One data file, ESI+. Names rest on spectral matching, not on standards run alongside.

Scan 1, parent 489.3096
70.067 18 C4H8N+
86.098 16 C5H12N+
116.070 7 C5H10NO2+
120.081 64 C8H10N+
121.084 8
126.054 3
132.102 6 C6H14NO2+
159.096 4
183.150 100 C10H19N2O+
184.152 16
185.161 8
211.144 36 C11H19N2O2+
212.149 7
217.134 41 C13H17N2O+
218.135 4
229.156 8
231.110 4 C8H15N4O4+
245.127 50 C14H17N2O2+
245.188 21
246.132 11
279.171 7
342.237 29 C17H32N3O4+ (loss of C9H9NO)
343.238 7
358.209 7 C20H28N3O3+ (loss of C6H13NO2)
359.211 6
376.227 7
489.305 21 C26H41N4O5+ (precursor)
Ion C26H41N4O5+, likely [M+H]+ of C26H40N4O5; structure open. RT 268 s.
Structure candidates for C26H40N4O5 [M+H]+, most likely first: 0.08 CCC(C)C(NC(=O)C(NC(=O)C1CCCN1C(=O)C(N)Cc1ccccc1)C(C)CC)C(=O)O (in silico); 0.04 CCC(C)C(NC(=O)C1CCCN1C(=O)C(N)Cc1ccccc1)C(=O)NC(CC(C)C)C(=O)O (in silico); 0.03 CCC(C)C(NC(=O)C(CC(C)C)NC(=O)C1CCCN1C(=O)C(N)Cc1ccccc1)C(=O)O (in silico); 0.85 other

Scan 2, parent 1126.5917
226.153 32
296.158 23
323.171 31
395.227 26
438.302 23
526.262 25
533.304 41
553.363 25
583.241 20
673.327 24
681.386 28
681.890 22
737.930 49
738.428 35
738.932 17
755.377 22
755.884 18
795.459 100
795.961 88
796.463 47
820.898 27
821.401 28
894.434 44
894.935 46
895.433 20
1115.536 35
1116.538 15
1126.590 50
Not annotated. RT 292 s.

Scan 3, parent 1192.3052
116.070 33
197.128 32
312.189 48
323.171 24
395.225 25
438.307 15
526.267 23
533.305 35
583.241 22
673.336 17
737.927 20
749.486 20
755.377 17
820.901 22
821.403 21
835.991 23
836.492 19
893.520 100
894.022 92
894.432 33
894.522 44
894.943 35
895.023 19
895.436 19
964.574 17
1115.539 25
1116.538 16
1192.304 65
No annotation. RT 298 s.

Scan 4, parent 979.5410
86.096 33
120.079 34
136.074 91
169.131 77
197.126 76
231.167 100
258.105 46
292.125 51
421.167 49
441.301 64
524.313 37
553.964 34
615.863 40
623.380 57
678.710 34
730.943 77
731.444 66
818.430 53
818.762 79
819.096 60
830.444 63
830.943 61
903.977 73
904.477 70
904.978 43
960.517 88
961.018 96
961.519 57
Unassigned. RT 307 s.

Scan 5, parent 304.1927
61.015 5
102.053 17
104.053 66 C4H10NS+
133.031 100 C5H9O2S+ (piece *C(CCSC)C(=O)O)
150.057 80 C5H12NO2S+ (piece *NC(CCSC)C(=O)O)
151.057 5 C9H11S+ (loss of C6H19NO3)
155.139 10
180.175 15 C12H22N+ (loss of C3H8O3S)
210.184 18 C13H24NO+ (loss of C2H6O2S)
211.184 5
256.187 34
C15H29NO3S, [M+H]+, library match (level 2). SMILES CCCCCCCCCC(=O)NC(CCSC)C(=O)O. RT 389 s.

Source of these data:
Source given for the study: food metagenome
Mass spectrometer: maXis
Method: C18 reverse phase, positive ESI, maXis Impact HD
Material: food
Extract: ethanol-water
Title: GFOP - Food - Plate1-26;28
